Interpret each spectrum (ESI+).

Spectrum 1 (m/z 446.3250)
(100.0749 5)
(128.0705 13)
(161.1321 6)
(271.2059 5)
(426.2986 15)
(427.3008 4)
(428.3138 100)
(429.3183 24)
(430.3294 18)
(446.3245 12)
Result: Ion formula C27H44NO4+; adduct and structure open. Class: Steroids and steroid derivatives. Estimated probability 1.00. Eluted at 182 s.
Annotated peaks: m/z 100.0749 C5H10NO+; m/z 128.0705 C6H10NO2+; m/z 161.1321 C12H17+; m/z 271.2059 C19H27O+; m/z 428.3138 C27H42NO3+ loss of H2O; m/z 446.3245 C27H44NO4+ precursor

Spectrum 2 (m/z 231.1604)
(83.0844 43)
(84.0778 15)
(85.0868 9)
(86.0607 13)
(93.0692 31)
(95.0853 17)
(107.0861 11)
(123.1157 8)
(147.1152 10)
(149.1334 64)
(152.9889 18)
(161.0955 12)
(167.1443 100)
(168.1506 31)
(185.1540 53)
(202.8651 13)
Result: Ion C12H23O4+, likely [M+H]+ of C12H22O4; structure open. Class: Fatty Acyls. Estimated probability 0.99. Eluted at 184 s.
Possible structures for C12H22O4 [M+H]+ (probability): Dodecanedioic acid, O=C(O)CCCCCCCCCCC(=O)O: 30%; other: 70%
Annotated peaks: m/z 83.0844 C6H11+; m/z 93.0692 C7H9+; m/z 95.0853 C7H11+; m/z 107.0861 C8H11+; m/z 123.1157 C9H15+; m/z 149.1334 C11H17+ loss of CH6O4; m/z 161.0955 C11H13O+ loss of CH10O3; m/z 167.1443 C11H19O+ loss of CH2O2 + H2O; m/z 185.1540 C11H21O2+ loss of CH2O2

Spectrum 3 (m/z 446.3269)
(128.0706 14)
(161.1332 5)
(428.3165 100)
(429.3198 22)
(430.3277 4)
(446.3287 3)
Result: Ion formula C27H44NO4+; adduct and structure open. Class: Steroids and steroid derivatives. Estimated probability 1.00. Eluted at 185 s.
Annotated peaks: m/z 128.0706 C6H10NO2+; m/z 161.1332 C12H17+; m/z 428.3165 C27H42NO3+ loss of H2O; m/z 446.3287 C27H44NO4+ precursor

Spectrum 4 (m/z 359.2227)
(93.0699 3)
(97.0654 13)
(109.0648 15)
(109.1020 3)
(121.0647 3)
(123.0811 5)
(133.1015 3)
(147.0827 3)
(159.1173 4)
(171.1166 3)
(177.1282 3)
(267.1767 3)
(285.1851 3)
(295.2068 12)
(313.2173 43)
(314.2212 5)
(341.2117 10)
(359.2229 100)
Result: Ion formula C22H31O4+; adduct and structure open. Class: Steroids and steroid derivatives. Estimated probability 1.00. Eluted at 186 s.
Annotated peaks: m/z 93.0699 C7H9+; m/z 97.0654 C6H9O+; m/z 109.0648 C7H9O+; m/z 109.1020 C8H13+; m/z 121.0647 C8H9O+; m/z 123.0811 C8H11O+; m/z 133.1015 C10H13+; m/z 159.1173 C12H15+; m/z 171.1166 C13H15+; m/z 177.1282 C12H17O+; m/z 267.1767 C19H23O+ loss of C3H8O3; m/z 285.1851 C19H25O2+ loss of C3H6O2; m/z 295.2068 C21H27O+ loss of CH2O2 + H2O; m/z 313.2173 C21H29O2+ loss of CH2O2; m/z 341.2117 C22H29O3+ loss of H2O; m/z 359.2229 C22H31O4+ precursor

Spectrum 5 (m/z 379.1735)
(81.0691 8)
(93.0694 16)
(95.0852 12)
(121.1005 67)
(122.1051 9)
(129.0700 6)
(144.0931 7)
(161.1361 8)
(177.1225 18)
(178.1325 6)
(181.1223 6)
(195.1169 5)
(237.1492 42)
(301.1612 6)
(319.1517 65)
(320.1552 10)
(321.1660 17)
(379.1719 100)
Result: Ion C18H28NaO7+, likely [M+Na]+ of C18H28O7; structure open. Class: Carboxylic acids and derivatives. Estimated probability 0.94. Eluted at 186 s.
Annotated peaks: m/z 93.0694 C7H9+; m/z 95.0852 C7H11+; m/z 129.0700 C10H9+; m/z 181.1223 C11H17O2+; m/z 195.1169 C15H15+; m/z 237.1492 C14H21O3+; m/z 319.1517 C16H24NaO5+ loss of C2H4O2; m/z 321.1660 C16H26NaO5+ loss of C2H2O2; m/z 379.1719 C18H28NaO7+ precursor

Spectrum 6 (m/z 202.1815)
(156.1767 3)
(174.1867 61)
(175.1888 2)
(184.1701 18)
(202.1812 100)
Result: Ion C11H24NO2+, likely [M+H]+ of C11H23NO2; structure open. Estimated probability 0.97. Eluted at 187 s.
Possible structures for C11H23NO2 [M+H]+ (probability): CCCCCCCCN(C=O)CCO (in silico): 18%; other: 82%
Annotated peaks: m/z 174.1867 C10H24NO+ loss of CO; m/z 184.1701 C11H22NO+ loss of H2O; m/z 202.1812 C11H24NO2+ precursor

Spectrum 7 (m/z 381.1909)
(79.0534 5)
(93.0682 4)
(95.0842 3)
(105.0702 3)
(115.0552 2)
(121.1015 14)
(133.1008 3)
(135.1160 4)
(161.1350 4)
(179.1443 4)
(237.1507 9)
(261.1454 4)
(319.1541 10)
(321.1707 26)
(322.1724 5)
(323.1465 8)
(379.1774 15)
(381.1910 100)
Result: Ion C18H30NaO7+, likely [M+Na]+ of C18H30O7; structure open. Estimated probability 0.96. Eluted at 188 s.
Possible structures for C18H30O7 [M+Na]+ (probability): 2-[6-(2,4-diacetyloxybutyl)-3-methyloxan-2-yl]ethyl acetate, CC(=O)OCCC(CC1CCC(C)C(CCOC(C)=O)O1)OC(C)=O: 16%; other: 84%
Annotated peaks: m/z 105.0702 C8H9+; m/z 115.0552 C9H7+; m/z 121.1015 C9H13+; m/z 133.1008 C10H13+; m/z 179.1443 C12H19O+; m/z 237.1507 C14H21O3+; m/z 261.1454 C14H22NaO3+; m/z 381.1910 C18H30NaO7+ precursor

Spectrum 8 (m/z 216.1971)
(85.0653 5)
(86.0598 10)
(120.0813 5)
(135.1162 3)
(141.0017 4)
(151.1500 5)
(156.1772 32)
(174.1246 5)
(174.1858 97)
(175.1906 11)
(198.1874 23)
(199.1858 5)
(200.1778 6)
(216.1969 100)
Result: Ion C12H26NO2+, likely [M+H]+ of C12H25NO2; structure open. Class: Carboxylic acids and derivatives. Estimated probability 0.96. Eluted at 191 s.
Possible structures for C12H25NO2 [M+H]+ (probability): CCCCCCCCN(CCO)C(C)=O (in silico): 20%; other: 80%
Annotated peaks: m/z 85.0653 C5H9O+; m/z 86.0598 C4H8NO+; m/z 151.1500 C11H19+ loss of CH7NO2; m/z 174.1858 C10H24NO+ loss of C2H2O; m/z 198.1874 C12H24NO+ loss of H2O; m/z 216.1969 C12H26NO2+ precursor

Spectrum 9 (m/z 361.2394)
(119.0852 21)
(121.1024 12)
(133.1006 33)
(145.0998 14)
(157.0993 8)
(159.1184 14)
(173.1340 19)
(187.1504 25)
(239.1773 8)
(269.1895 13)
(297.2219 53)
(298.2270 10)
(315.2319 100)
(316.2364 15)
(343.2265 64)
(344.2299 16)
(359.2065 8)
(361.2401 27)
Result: Ion C22H33O4+, likely [M+H]+ of C22H32O4; structure open. Estimated probability 0.92. Eluted at 193 s.
Possible structures for C22H32O4 [M+H]+ (probability): CC(C(=O)O)C1CCC2C3CCC4CC5CCC4(C)C3(O5)C(=O)CC12C: 19%; CC(C(=O)O)C1CCC2C3CCC4CC(=O)CCC4(C)C3C(=O)CC12C: 6%; CC(C(=O)O)C1CCC2C3CCC4CC(O)CCC4(C)C3=CC(=O)C12C: 5%; other: 70%
Annotated peaks: m/z 119.0852 C9H11+; m/z 121.1024 C9H13+; m/z 133.1006 C10H13+; m/z 145.0998 C11H13+; m/z 159.1184 C12H15+; m/z 173.1340 C13H17+; m/z 239.1773 C18H23+; m/z 269.1895 C19H25O+ loss of C3H8O3; m/z 297.2219 C21H29O+ loss of CH2O2 + H2O; m/z 315.2319 C21H31O2+ loss of CH2O2; m/z 343.2265 C22H31O3+ loss of H2O; m/z 361.2401 C22H33O4+ precursor

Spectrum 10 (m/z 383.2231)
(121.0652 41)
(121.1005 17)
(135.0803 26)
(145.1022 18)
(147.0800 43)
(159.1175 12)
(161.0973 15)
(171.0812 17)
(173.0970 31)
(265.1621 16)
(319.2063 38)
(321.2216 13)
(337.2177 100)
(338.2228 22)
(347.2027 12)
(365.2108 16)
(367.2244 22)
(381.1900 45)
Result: Ion formula C24H31O4+; adduct and structure open. Class: Steroids and steroid derivatives. Estimated probability 0.98. Eluted at 194 s.
Possible structures (probability): CC(C=CC(=O)O)C1CCC2C3C(O)CC4=CC(=O)C=CC4(C)C3CC(O)C12C as [M+H-H2O]+: 10%; CC(C=CC(=O)O)C1CCC2C3CCC4=CC(=O)C=CC4(C)C3CC(=O)C12C as [M+H]+ (in silico): 9%; other: 81%
Annotated peaks: m/z 121.0652 C8H9O+; m/z 121.1005 C9H13+; m/z 135.0803 C9H11O+; m/z 145.1022 C11H13+; m/z 147.0800 C10H11O+; m/z 159.1175 C12H15+; m/z 161.0973 C11H13O+; m/z 171.0812 C12H11O+; m/z 173.0970 C12H13O+; m/z 319.2063 C23H27O+ loss of CH2O2 + H2O; m/z 321.2216 C23H29O+ loss of CH2O3; m/z 337.2177 C23H29O2+ loss of CH2O2; m/z 347.2027 C24H27O2+ loss of 2 H2O; m/z 365.2108 C24H29O3+ loss of H2O

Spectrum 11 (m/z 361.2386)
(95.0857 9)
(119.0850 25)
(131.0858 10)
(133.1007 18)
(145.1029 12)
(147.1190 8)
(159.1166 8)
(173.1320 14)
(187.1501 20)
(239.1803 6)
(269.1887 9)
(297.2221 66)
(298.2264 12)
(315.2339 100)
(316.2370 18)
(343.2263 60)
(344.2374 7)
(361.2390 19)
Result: Ion C22H33O4+, likely [M+H]+ of C22H32O4; structure open. Estimated probability 0.94. Eluted at 194 s.
Possible structures for C22H32O4 [M+H]+ (probability): CC(C(=O)O)C1CCC2C3CCC4CC5CCC4(C)C3(O5)C(=O)CC12C: 19%; CC(C(=O)O)C1CCC2C3CCC4CC(=O)CCC4(C)C3C(=O)CC12C: 6%; CC(C(=O)O)C1CCC2C3CCC4CC(O)CCC4(C)C3=CC(=O)C12C: 5%; other: 70%
Annotated peaks: m/z 95.0857 C7H11+; m/z 119.0850 C9H11+; m/z 131.0858 C10H11+; m/z 133.1007 C10H13+; m/z 145.1029 C11H13+; m/z 159.1166 C12H15+; m/z 173.1320 C13H17+; m/z 187.1501 C14H19+; m/z 239.1803 C18H23+; m/z 269.1887 C19H25O+ loss of C3H8O3; m/z 297.2221 C21H29O+ loss of CH2O2 + H2O; m/z 315.2339 C21H31O2+ loss of CH2O2; m/z 343.2263 C22H31O3+ loss of H2O; m/z 361.2390 C22H33O4+ precursor

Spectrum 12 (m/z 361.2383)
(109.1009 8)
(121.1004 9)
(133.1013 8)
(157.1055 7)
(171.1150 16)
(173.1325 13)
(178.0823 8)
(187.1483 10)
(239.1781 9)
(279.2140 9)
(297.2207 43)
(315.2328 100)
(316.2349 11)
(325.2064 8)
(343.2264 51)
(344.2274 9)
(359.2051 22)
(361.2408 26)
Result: Ion C22H33O4+, likely [M+H]+ of C22H32O4; structure open. Estimated probability 0.91. Eluted at 196 s.
Possible structures for C22H32O4 [M+H]+ (probability): CC(C(=O)O)C1CCC2C3CCC4CC5CCC4(C)C3(O5)C(=O)CC12C: 10%; CC(=O)C1(O)CCC2C3CC=C4CC(OC=O)CCC4(C)C3CCC21C: 3%; CC(=O)C1(C(=O)O)CCC2C3CC=C4CC(O)CCC4(C)C3CCC21C: 3%; other: 84%
Annotated peaks: m/z 109.1009 C8H13+; m/z 121.1004 C9H13+; m/z 133.1013 C10H13+; m/z 173.1325 C13H17+; m/z 187.1483 C14H19+; m/z 239.1781 C18H23+; m/z 279.2140 C21H27+ loss of CH6O4; m/z 297.2207 C21H29O+ loss of CH2O2 + H2O; m/z 315.2328 C21H31O2+ loss of CH2O2; m/z 343.2264 C22H31O3+ loss of H2O; m/z 361.2408 C22H33O4+ precursor

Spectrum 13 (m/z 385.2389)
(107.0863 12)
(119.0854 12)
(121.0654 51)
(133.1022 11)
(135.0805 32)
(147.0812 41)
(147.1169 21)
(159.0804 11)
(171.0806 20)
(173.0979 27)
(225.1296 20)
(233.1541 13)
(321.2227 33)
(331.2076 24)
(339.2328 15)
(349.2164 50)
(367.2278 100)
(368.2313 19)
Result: Ion C24H33O4+, likely [M+H]+ of C24H32O4; structure open. Estimated probability 0.94. Eluted at 197 s.
Possible structures for C24H32O4 [M+H]+ (probability): CC(CCC(=O)O)C1CCC2C3CCC4=CC(=O)C=CC4(C)C3CC(=O)C12C: 29%; CC12C=CC(=O)C=C1CCC1C2CCC2(C)C1C1CCC1C2(O)CCC(=O)O: 7%; other: 64%
Annotated peaks: m/z 107.0863 C8H11+; m/z 119.0854 C9H11+; m/z 121.0654 C8H9O+; m/z 133.1022 C10H13+; m/z 135.0805 C9H11O+; m/z 147.0812 C10H11O+; m/z 147.1169 C11H15+; m/z 159.0804 C11H11O+; m/z 171.0806 C12H11O+; m/z 173.0979 C12H13O+; m/z 225.1296 C16H17O+; m/z 233.1541 C15H21O2+; m/z 321.2227 C23H29O+ loss of CH2O2 + H2O; m/z 331.2076 C24H27O+ loss of 3 H2O; m/z 339.2328 C23H31O2+ loss of CH2O2; m/z 349.2164 C24H29O2+ loss of 2 H2O; m/z 367.2278 C24H31O3+ loss of H2O

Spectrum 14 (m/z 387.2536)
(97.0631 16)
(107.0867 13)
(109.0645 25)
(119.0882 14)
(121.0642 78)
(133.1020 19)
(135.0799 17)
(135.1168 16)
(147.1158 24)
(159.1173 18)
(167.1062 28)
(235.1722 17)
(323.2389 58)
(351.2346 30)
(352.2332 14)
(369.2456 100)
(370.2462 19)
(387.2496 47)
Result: Ion C24H35O4+, likely [M+H]+ of C24H34O4; structure open. Class: Steroids and steroid derivatives. Estimated probability 0.92. Eluted at 204 s.
Annotated peaks: m/z 97.0631 C6H9O+; m/z 107.0867 C8H11+; m/z 109.0645 C7H9O+; m/z 121.0642 C8H9O+; m/z 133.1020 C10H13+; m/z 135.0799 C9H11O+; m/z 135.1168 C10H15+; m/z 147.1158 C11H15+; m/z 159.1173 C12H15+; m/z 167.1062 C10H15O2+; m/z 323.2389 C23H31O+ loss of CH2O2 + H2O; m/z 351.2346 C24H31O2+ loss of 2 H2O; m/z 369.2456 C24H33O3+ loss of H2O; m/z 387.2496 C24H35O4+ precursor

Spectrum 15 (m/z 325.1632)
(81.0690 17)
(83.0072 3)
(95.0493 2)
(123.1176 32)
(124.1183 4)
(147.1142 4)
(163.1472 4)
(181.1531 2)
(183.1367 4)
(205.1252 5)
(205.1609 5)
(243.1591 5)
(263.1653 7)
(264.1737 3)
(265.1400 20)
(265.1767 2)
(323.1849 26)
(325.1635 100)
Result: Ion C15H26NaO6+, likely [M+Na]+ of C15H26O6; structure open. Estimated probability 0.95. Eluted at 204 s.
Possible structures for C15H26O6 [M+Na]+ (probability): 2,2-bis(acetyloxymethyl)heptyl acetate, CCCCCC(COC(C)=O)(COC(C)=O)COC(C)=O: 8%; (3,6-diacetyloxy-2,4-dimethylheptyl) acetate, CC(=O)OCC(C)C(OC(C)=O)C(C)CC(C)OC(C)=O: 8%; other: 84%
Annotated peaks: m/z 95.0493 C6H7O+; m/z 123.1176 C9H15+; m/z 205.1609 C14H21O+; m/z 265.1400 C13H22NaO4+ loss of C2H4O2; m/z 325.1635 C15H26NaO6+ precursor

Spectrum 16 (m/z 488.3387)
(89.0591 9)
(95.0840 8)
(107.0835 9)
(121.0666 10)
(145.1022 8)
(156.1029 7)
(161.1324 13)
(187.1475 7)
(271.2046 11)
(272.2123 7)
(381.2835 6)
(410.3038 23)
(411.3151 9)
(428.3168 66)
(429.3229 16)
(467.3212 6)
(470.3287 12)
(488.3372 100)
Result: Best ion formula, uncertain: C29H46NO5+. Estimated probability 0.84. Eluted at 204 s.
Annotated peaks: m/z 95.0840 C7H11+; m/z 121.0666 C8H9O+; m/z 145.1022 C11H13+; m/z 156.1029 C8H14NO2+; m/z 161.1324 C12H17+; m/z 187.1475 C14H19+; m/z 271.2046 C19H27O+; m/z 410.3038 C27H40NO2+ loss of C2H6O3; m/z 428.3168 C27H42NO3+ loss of C2H4O2; m/z 470.3287 C29H44NO4+ loss of H2O; m/z 488.3372 C29H46NO5+ precursor

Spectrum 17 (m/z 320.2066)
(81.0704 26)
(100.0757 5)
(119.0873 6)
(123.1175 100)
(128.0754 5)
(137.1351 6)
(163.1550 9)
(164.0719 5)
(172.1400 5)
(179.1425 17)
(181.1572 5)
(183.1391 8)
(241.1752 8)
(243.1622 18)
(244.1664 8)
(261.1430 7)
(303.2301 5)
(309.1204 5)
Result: Ion C15H30NO6+, likely [M+NH4]+ of C15H26O6; structure open. Estimated probability 0.92. Eluted at 205 s.
Annotated peaks: m/z 81.0704 C6H9+; m/z 119.0873 C9H11+; m/z 123.1175 C9H15+; m/z 164.0719 C9H10NO2+; m/z 179.1425 C12H19O+; m/z 181.1572 C12H21O+; m/z 183.1391 C11H19O2+

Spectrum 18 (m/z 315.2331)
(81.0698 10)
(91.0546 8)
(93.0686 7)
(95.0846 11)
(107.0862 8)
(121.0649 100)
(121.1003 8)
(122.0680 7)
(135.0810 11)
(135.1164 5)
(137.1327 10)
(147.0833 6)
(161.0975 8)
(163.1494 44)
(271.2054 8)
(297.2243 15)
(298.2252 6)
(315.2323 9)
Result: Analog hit: Methandrostenolone | CC12C=CC(=O)C=C1CCC1C2CCC2(C)C1CCC2(C)O | [M+H]+ | delta +14.0157 | +CH2. 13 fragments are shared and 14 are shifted. So [M+H]+ of C21H30O2. Probably one more CH2 (methylated form or homolog); the site is not known. The scaffold is a hypothesis. Eluted at 210 s.
Annotated peaks: m/z 81.0698 C6H9+; m/z 91.0546 C7H7+; m/z 93.0686 C7H9+; m/z 95.0846 C7H11+; m/z 107.0862 C8H11+; m/z 121.0649 C8H9O+; m/z 121.1003 C9H13+; m/z 135.0810 C9H11O+; m/z 135.1164 C10H15+; m/z 137.1327 C10H17+; m/z 161.0975 C11H13O+; m/z 163.1494 C12H19+; m/z 297.2243 C21H29O+ loss of H2O; m/z 315.2323 C21H31O2+ precursor

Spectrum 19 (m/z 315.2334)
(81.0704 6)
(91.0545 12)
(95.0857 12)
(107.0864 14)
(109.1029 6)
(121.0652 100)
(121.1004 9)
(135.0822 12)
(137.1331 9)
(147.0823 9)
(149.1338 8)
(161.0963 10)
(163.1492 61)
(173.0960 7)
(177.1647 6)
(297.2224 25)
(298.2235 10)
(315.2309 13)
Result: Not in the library, but it fragments like Methandrostenolone (CC12C=CC(=O)C=C1CCC1C2CCC2(C)C1CCC2(C)O) offset by +14.0157 = +CH2. 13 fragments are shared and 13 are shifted. Likely C21H30O2, observed as [M+H]+. Reads as one more CH2 (methylated form or homolog). The formula is firmer than the structure. Eluted at 211 s.
Annotated peaks: m/z 81.0704 C6H9+; m/z 91.0545 C7H7+; m/z 95.0857 C7H11+; m/z 107.0864 C8H11+; m/z 109.1029 C8H13+; m/z 121.0652 C8H9O+; m/z 121.1004 C9H13+; m/z 135.0822 C9H11O+; m/z 137.1331 C10H17+; m/z 147.0823 C10H11O+; m/z 149.1338 C11H17+; m/z 161.0963 C11H13O+; m/z 163.1492 C12H19+; m/z 173.0960 C12H13O+; m/z 177.1647 C13H21+; m/z 297.2224 C21H29O+ loss of H2O; m/z 315.2309 C21H31O2+ precursor

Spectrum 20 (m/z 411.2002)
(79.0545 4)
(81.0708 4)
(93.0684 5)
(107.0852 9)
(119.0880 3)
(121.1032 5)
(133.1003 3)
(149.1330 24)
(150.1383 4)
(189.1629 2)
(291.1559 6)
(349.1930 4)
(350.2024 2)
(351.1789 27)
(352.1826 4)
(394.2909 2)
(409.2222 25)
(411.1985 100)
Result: Ion C19H32NaO8+, likely [M+Na]+ of C19H32O8; structure open. Class: Carboxylic acids and derivatives. Estimated probability 0.95. Eluted at 211 s.
Annotated peaks: m/z 79.0545 C6H7+; m/z 81.0708 C6H9+; m/z 107.0852 C8H11+; m/z 149.1330 C11H17+; m/z 291.1559 C15H24NaO4+; m/z 351.1789 C17H28NaO6+ loss of C2H4O2; m/z 411.1985 C19H32NaO8+ precursor

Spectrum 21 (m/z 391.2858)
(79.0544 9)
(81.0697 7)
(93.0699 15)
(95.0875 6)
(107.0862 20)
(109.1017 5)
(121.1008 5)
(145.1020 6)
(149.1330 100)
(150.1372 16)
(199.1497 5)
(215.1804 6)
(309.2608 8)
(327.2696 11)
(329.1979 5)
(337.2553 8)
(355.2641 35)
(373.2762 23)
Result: Ion C24H39O4+, likely [M+H]+ of C24H38O4; structure open. Class: Steroids and steroid derivatives. Estimated probability 0.95. Eluted at 211 s.
Possible structures for C24H38O4 [M+H]+ (probability): 12-Ketolithocholic acid, CC(CCC(=O)O)C1CCC2C3CCC4CC(O)CCC4(C)C3CC(=O)C12C: 21%; 3beta-Hydroxy-11-oxo-5beta-cholan-24-oic Acid, CC(CCC(=O)O)C1CCC2C3CCC4CC(O)CCC4(C)C3C(=O)CC12C: 6%; 3a,7k-chenodeoxy-cholic-acid, CC(CCC(=O)O)C1CCC2C3C(=O)CC4CC(O)CCC4(C)C3CCC12C: 6%; 7beta-Hydroxy-12-oxo-5beta-cholan-24-oic Acid, CC(CCC(=O)O)C1CCC2C3C(O)CC4CCCCC4(C)C3CC(=O)C12C: 3%; other: 64%
Annotated peaks: m/z 79.0544 C6H7+; m/z 81.0697 C6H9+; m/z 93.0699 C7H9+; m/z 107.0862 C8H11+; m/z 109.1017 C8H13+; m/z 121.1008 C9H13+; m/z 145.1020 C11H13+; m/z 149.1330 C11H17+; m/z 199.1497 C15H19+; m/z 215.1804 C16H23+; m/z 309.2608 C23H33+ loss of CH6O4; m/z 327.2696 C23H35O+ loss of CH2O2 + H2O; m/z 337.2553 C24H33O+ loss of 3 H2O; m/z 355.2641 C24H35O2+ loss of 2 H2O; m/z 373.2762 C24H37O3+ loss of H2O

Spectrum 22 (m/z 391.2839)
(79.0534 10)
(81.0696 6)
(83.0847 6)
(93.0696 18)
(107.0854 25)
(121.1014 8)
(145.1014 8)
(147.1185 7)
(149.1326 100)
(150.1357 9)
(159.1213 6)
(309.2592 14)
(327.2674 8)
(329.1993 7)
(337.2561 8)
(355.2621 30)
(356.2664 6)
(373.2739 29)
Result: Ion C24H39O4+, likely [M+H]+ of C24H38O4; structure open. Class: Steroids and steroid derivatives. Estimated probability 0.94. Eluted at 212 s.
Possible structures for C24H38O4 [M+H]+ (probability): 12-Ketolithocholic acid, CC(CCC(=O)O)C1CCC2C3CCC4CC(O)CCC4(C)C3CC(=O)C12C: 20%; 3beta-Hydroxy-11-oxo-5beta-cholan-24-oic Acid, CC(CCC(=O)O)C1CCC2C3CCC4CC(O)CCC4(C)C3C(=O)CC12C: 6%; 3a,7k-chenodeoxy-cholic-acid, CC(CCC(=O)O)C1CCC2C3C(=O)CC4CC(O)CCC4(C)C3CCC12C: 6%; 7beta-Hydroxy-12-oxo-5beta-cholan-24-oic Acid, CC(CCC(=O)O)C1CCC2C3C(O)CC4CCCCC4(C)C3CC(=O)C12C: 3%; other: 65%
Annotated peaks: m/z 79.0534 C6H7+; m/z 81.0696 C6H9+; m/z 83.0847 C6H11+; m/z 93.0696 C7H9+; m/z 107.0854 C8H11+; m/z 121.1014 C9H13+; m/z 145.1014 C11H13+; m/z 147.1185 C11H15+; m/z 149.1326 C11H17+; m/z 309.2592 C23H33+ loss of CH6O4; m/z 327.2674 C23H35O+ loss of CH2O2 + H2O; m/z 337.2561 C24H33O+ loss of 3 H2O; m/z 355.2621 C24H35O2+ loss of 2 H2O; m/z 373.2739 C24H37O3+ loss of H2O

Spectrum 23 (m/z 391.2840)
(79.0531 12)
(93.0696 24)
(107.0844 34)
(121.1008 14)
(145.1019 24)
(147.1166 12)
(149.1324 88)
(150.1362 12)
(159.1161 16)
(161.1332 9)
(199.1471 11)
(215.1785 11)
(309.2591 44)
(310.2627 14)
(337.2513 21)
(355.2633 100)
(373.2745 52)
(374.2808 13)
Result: Ion C24H39O4+, likely [M+H]+ of C24H38O4; structure open. Class: Steroids and steroid derivatives. Estimated probability 0.95. Eluted at 213 s.
Possible structures for C24H38O4 [M+H]+ (probability): 12-Ketolithocholic acid, CC(CCC(=O)O)C1CCC2C3CCC4CC(O)CCC4(C)C3CC(=O)C12C: 21%; 3beta-Hydroxy-11-oxo-5beta-cholan-24-oic Acid, CC(CCC(=O)O)C1CCC2C3CCC4CC(O)CCC4(C)C3C(=O)CC12C: 6%; 3a,7k-chenodeoxy-cholic-acid, CC(CCC(=O)O)C1CCC2C3C(=O)CC4CC(O)CCC4(C)C3CCC12C: 6%; 7beta-Hydroxy-12-oxo-5beta-cholan-24-oic Acid, CC(CCC(=O)O)C1CCC2C3C(O)CC4CCCCC4(C)C3CC(=O)C12C: 3%; other: 64%
Annotated peaks: m/z 79.0531 C6H7+; m/z 93.0696 C7H9+; m/z 107.0844 C8H11+; m/z 121.1008 C9H13+; m/z 145.1019 C11H13+; m/z 147.1166 C11H15+; m/z 149.1324 C11H17+; m/z 159.1161 C12H15+; m/z 161.1332 C12H17+; m/z 199.1471 C15H19+; m/z 215.1785 C16H23+; m/z 309.2591 C23H33+ loss of CH6O4; m/z 337.2513 C24H33O+ loss of 3 H2O; m/z 355.2633 C24H35O2+ loss of 2 H2O; m/z 373.2745 C24H37O3+ loss of H2O

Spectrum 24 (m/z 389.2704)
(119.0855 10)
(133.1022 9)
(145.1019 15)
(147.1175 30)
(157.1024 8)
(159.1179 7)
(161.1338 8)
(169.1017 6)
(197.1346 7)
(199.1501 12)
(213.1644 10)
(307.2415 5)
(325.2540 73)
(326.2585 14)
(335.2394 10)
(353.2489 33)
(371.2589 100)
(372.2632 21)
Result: Ion formula C24H37O4+; adduct and structure open. Class: Steroids and steroid derivatives. Estimated probability 1.00. Eluted at 216 s.
Annotated peaks: m/z 119.0855 C9H11+; m/z 133.1022 C10H13+; m/z 145.1019 C11H13+; m/z 147.1175 C11H15+; m/z 157.1024 C12H13+; m/z 159.1179 C12H15+; m/z 161.1338 C12H17+; m/z 169.1017 C13H13+; m/z 197.1346 C15H17+; m/z 199.1501 C15H19+; m/z 213.1644 C16H21+; m/z 307.2415 C23H31+ loss of CH6O4; m/z 325.2540 C23H33O+ loss of CH2O2 + H2O; m/z 335.2394 C24H31O+ loss of 3 H2O; m/z 353.2489 C24H33O2+ loss of 2 H2O; m/z 371.2589 C24H35O3+ loss of H2O

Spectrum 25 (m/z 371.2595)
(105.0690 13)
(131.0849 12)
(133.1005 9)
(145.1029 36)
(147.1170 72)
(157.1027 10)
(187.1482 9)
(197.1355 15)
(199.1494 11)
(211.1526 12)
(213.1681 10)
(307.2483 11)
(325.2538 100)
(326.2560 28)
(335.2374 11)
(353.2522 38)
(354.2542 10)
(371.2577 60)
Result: Ion formula C24H35O3+; adduct and structure open. Class: Steroids and steroid derivatives. Estimated probability 1.00. Eluted at 216 s.
Possible structures for C24H34O3 [M+H]+ (probability): CC(CCC(=O)O)C1CCC2C3C=CC4C=CCCC4(C)C3CC(=O)C12C (in silico): 10%; 3-Oxo-5beta-chola-8(14),11-dien-24-oic Acid, CC(CCC(=O)O)C1CCC2=C3CCC4CC(=O)CCC4(C)C3C=CC21C: 4%; other: 86%
Annotated peaks: m/z 105.0690 C8H9+; m/z 131.0849 C10H11+; m/z 133.1005 C10H13+; m/z 145.1029 C11H13+; m/z 147.1170 C11H15+; m/z 157.1027 C12H13+; m/z 187.1482 C14H19+; m/z 199.1494 C15H19+; m/z 325.2538 C23H33O+ loss of CH2O2; m/z 335.2374 C24H31O+ loss of 2 H2O; m/z 371.2577 C24H35O3+ precursor

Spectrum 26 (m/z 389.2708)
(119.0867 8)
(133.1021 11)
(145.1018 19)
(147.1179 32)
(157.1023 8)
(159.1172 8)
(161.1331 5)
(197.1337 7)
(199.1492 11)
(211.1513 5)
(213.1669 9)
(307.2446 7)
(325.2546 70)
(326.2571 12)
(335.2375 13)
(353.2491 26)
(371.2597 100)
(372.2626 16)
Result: Ion formula C24H37O4+; adduct and structure open. Class: Steroids and steroid derivatives. Estimated probability 1.00. Eluted at 217 s.
Annotated peaks: m/z 119.0867 C9H11+; m/z 133.1021 C10H13+; m/z 145.1018 C11H13+; m/z 147.1179 C11H15+; m/z 157.1023 C12H13+; m/z 159.1172 C12H15+; m/z 161.1331 C12H17+; m/z 197.1337 C15H17+; m/z 199.1492 C15H19+; m/z 307.2446 C23H31+ loss of CH6O4; m/z 325.2546 C23H33O+ loss of CH2O2 + H2O; m/z 335.2375 C24H31O+ loss of 3 H2O; m/z 353.2491 C24H33O2+ loss of 2 H2O; m/z 371.2597 C24H35O3+ loss of H2O

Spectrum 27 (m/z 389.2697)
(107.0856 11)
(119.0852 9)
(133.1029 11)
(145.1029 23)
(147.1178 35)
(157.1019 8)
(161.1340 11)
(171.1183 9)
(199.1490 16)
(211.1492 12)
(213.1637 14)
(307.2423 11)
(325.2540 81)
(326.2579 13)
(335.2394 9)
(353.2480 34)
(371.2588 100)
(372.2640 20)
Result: Ion formula C24H37O4+; adduct and structure open. Class: Steroids and steroid derivatives. Estimated probability 1.00. Eluted at 218 s.
Annotated peaks: m/z 107.0856 C8H11+; m/z 119.0852 C9H11+; m/z 133.1029 C10H13+; m/z 145.1029 C11H13+; m/z 147.1178 C11H15+; m/z 157.1019 C12H13+; m/z 161.1340 C12H17+; m/z 171.1183 C13H15+; m/z 199.1490 C15H19+; m/z 211.1492 C16H19+; m/z 213.1637 C16H21+; m/z 307.2423 C23H31+ loss of CH6O4; m/z 325.2540 C23H33O+ loss of CH2O2 + H2O; m/z 335.2394 C24H31O+ loss of 3 H2O; m/z 353.2480 C24H33O2+ loss of 2 H2O; m/z 371.2588 C24H35O3+ loss of H2O

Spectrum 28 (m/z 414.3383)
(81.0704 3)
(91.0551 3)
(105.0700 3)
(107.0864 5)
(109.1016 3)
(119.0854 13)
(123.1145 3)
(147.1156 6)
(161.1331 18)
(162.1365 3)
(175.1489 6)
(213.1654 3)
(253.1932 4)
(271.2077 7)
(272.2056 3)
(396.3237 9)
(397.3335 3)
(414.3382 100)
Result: Ion C27H44NO2+, likely [M+H]+ of C27H43NO2; structure open. Class: Steroids and steroid derivatives. Estimated probability 0.84. Eluted at 222 s.
Possible structures for C27H43NO2 [M+H]+ (probability): CC1CCC2(NC1)OC1CC3C4C=CC5CC(O)CCC5(C)C4CCC3(C)C1C2C: 26%; CC1CCC2(NC1)OC1CC3C4CCC5CCC=C(O)C5(C)C4CCC3(C)C1C2C: 11%; other: 63%
Annotated peaks: m/z 81.0704 C6H9+; m/z 91.0551 C7H7+; m/z 105.0700 C8H9+; m/z 107.0864 C8H11+; m/z 109.1016 C8H13+; m/z 119.0854 C9H11+; m/z 147.1156 C11H15+; m/z 161.1331 C12H17+; m/z 175.1489 C13H19+; m/z 213.1654 C16H21+; m/z 253.1932 C19H25+; m/z 271.2077 C19H27O+; m/z 396.3237 C27H42NO+ loss of H2O; m/z 414.3382 C27H44NO2+ precursor

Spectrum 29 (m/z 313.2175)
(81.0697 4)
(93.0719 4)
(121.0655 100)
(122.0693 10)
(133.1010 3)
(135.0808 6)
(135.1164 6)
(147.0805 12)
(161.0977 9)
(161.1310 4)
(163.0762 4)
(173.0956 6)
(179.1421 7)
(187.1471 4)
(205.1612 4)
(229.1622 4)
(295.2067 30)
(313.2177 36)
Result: Ion C21H29O2+, likely [M+H]+ of C21H28O2; structure open. Estimated probability 0.90. Eluted at 223 s.
Possible structures for C21H28O2 [M+H]+ (probability): Delta(1)-progesterone, CC(=O)C1CCC2C3CCC4=CC(=O)C=CC4(C)C3CCC12C: 48%; CCCC12CCC3C(CCC4=CC(=O)C=CC43C)C1CCC2=O: 5%; 18-hydroxypregna-1,4,20-trien-3-one, C=CC1CCC2C3CCC4=CC(=O)C=CC4(C)C3CCC12CO: 5%; other: 42%
Annotated peaks: m/z 81.0697 C6H9+; m/z 121.0655 C8H9O+; m/z 135.0808 C9H11O+; m/z 135.1164 C10H15+; m/z 147.0805 C10H11O+; m/z 161.0977 C11H13O+; m/z 161.1310 C12H17+; m/z 163.0762 C10H11O2+; m/z 173.0956 C12H13O+; m/z 179.1421 C12H19O+; m/z 295.2067 C21H27O+ loss of H2O; m/z 313.2177 C21H29O2+ precursor

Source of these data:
Sample origin: Homo sapiens
Mass spectrometer: maXis
Extract: 90% ethanol
Material: feces (swab extract)
Data set: AMG 500 09202016
MassIVE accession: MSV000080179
